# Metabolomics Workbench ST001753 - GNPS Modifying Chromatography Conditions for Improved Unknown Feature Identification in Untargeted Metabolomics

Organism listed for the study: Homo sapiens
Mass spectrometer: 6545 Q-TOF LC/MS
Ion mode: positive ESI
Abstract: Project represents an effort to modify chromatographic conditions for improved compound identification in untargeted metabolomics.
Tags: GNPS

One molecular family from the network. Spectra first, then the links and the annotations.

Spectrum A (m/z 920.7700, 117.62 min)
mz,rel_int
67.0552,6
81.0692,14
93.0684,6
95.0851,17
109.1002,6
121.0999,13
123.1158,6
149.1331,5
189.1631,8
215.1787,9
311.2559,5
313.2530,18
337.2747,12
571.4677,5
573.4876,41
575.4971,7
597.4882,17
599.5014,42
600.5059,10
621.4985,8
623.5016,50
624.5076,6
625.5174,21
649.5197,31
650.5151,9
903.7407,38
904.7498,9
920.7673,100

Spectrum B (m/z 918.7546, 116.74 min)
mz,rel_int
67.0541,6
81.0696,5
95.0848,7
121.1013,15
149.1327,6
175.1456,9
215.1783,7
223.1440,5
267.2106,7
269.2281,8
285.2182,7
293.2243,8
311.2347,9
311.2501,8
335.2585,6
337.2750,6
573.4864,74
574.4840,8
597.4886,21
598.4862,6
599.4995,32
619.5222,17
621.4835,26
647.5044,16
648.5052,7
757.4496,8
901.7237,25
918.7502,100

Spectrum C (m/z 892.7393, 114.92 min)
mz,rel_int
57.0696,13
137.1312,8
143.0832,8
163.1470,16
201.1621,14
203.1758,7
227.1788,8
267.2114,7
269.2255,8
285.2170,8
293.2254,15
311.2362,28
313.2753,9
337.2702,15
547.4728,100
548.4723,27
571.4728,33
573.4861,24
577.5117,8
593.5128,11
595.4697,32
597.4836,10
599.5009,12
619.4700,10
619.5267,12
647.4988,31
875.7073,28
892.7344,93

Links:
A = B +H2 (2.0154)
B = C +C2H2 (26.0153)

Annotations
A: [M+NH4]+ of TG 56:8, C59H98O6 (rule-based lipid annotation). Sum composition; the individual chains are not resolved.
B: Lipid: TG 56:9 (C59H96O6, [M+NH4]+). Sum composition; the individual chains are not resolved.
C: Fragments: 571.4728 C37H63O4+, 547.4728 C35H63O4+. Level 3: TG 54:8 | C57H94O6 | [M+NH4]+.
